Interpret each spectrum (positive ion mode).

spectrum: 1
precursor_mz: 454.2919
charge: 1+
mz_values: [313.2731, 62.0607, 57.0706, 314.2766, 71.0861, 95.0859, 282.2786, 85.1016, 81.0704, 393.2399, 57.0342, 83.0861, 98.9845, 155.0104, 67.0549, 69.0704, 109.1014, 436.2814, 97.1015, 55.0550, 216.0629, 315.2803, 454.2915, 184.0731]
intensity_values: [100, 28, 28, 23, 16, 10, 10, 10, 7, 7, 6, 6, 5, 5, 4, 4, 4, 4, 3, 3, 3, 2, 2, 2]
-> lysophosphatidylethanolamine; LPE 16:0; C21H44NO7P; [M+H]+. RT = 2.8 min.
Annotated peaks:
- 57.0342 C3H5O+
- 57.0706 C4H9+
- 62.0607 C2H8NO+
- 67.0549 C5H7+
- 69.0704 C5H9+
- 71.0861 C5H11+
- 81.0704 C6H9+
- 83.0861 C6H11+
- 85.1016 C6H13+
- 95.0859 C7H11+
- 98.9845 H4O4P+
- 109.1014 C8H13+
- 155.0104 C3H8O5P+
- 282.2786 C18H36NO+ loss of C3H9O6P
- 313.2731 C19H37O3+ loss of C2H8NO4P
- 393.2399 C19H38O6P+ loss of C2H7NO
- 436.2814 C21H43NO6P+ loss of H2O
- 454.2915 C21H45NO7P+ (precursor)

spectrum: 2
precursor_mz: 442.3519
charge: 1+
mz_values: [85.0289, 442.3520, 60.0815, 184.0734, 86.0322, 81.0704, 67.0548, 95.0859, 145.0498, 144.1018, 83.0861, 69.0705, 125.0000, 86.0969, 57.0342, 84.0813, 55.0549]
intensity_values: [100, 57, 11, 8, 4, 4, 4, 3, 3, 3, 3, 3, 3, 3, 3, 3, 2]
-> [M+H]+ of CAR 18:1;O, C25H47NO5 (rule-based lipid annotation). RT = 2.8 min.
Annotated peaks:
- 60.0815 C3H10N+
- 85.0289 C4H5O2+
- 442.3520 C25H48NO5+ (precursor)

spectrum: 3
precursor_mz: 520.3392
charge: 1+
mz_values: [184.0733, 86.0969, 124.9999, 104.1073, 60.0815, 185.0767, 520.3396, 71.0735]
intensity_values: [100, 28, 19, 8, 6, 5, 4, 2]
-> LPC 18:2, C26H50NO7P, [M+H]+; lysophosphatidylcholine by its class-specific fragments. RT = 2.8 min.
Annotated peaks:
- 60.0815 C3H10N+
- 86.0969 C5H12N+
- 104.1073 C5H14NO+
- 124.9999 C2H6O4P+
- 184.0733 C5H15NO4P+
- 520.3396 C26H51NO7P+ (precursor)

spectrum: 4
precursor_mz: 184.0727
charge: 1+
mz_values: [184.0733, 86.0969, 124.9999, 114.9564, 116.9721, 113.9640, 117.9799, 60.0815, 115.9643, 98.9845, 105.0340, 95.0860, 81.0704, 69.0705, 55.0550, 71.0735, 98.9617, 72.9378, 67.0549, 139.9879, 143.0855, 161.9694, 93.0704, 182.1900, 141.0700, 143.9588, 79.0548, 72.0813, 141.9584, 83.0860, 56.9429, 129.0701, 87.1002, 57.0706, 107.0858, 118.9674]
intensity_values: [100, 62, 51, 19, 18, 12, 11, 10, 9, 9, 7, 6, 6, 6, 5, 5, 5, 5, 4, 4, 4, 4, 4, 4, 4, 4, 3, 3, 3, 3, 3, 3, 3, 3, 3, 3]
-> Composition C5H15NO4P+; not identified further. May be an in-source fragment. RT = 2.8 min.
Annotated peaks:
- 55.0550 C4H7+ loss of CH8NO4P
- 57.0706 C4H9+ loss of CH6NO4P
- 60.0815 C3H10N+ loss of C2H5O4P
- 67.0549 C5H7+ loss of H8NO4P
- 69.0705 C5H9+ loss of H6NO4P
- 72.0813 C4H10N+ loss of CH5O4P
- 86.0969 C5H12N+ loss of H3PO4
- 98.9845 H4O4P+ loss of C5H11N
- 124.9999 C2H6O4P+ loss of C3H9N
- 184.0733 C5H15NO4P+ (precursor)

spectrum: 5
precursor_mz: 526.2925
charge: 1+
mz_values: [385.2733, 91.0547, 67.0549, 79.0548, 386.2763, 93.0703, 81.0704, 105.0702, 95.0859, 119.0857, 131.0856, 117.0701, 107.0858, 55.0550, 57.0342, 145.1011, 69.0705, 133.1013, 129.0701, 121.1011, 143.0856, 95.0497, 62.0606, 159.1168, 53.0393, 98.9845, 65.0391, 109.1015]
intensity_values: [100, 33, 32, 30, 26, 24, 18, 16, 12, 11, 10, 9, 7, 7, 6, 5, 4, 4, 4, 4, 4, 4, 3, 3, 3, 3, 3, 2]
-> Level 3: LPE 22:6 | C27H44NO7P | [M+H]+. RT = 2.8 min.
Annotated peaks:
- 55.0550 C4H7+
- 57.0342 C3H5O+
- 67.0549 C5H7+
- 69.0705 C5H9+
- 79.0548 C6H7+
- 81.0704 C6H9+
- 91.0547 C7H7+
- 93.0703 C7H9+
- 95.0859 C7H11+
- 105.0702 C8H9+
- 107.0858 C8H11+
- 117.0701 C9H9+
- 119.0857 C9H11+
- 131.0856 C10H11+
- 133.1013 C10H13+
- 145.1011 C11H13+

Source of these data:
Organism: Mus musculus
Instrument: Q Exactive
Method: C8 column, positive mode, Q Exactive
Latitude and longitude as deposited: 35.19 N, 97.44 W
Material: heart slices
Extract: methanol-water (1:1)
Title: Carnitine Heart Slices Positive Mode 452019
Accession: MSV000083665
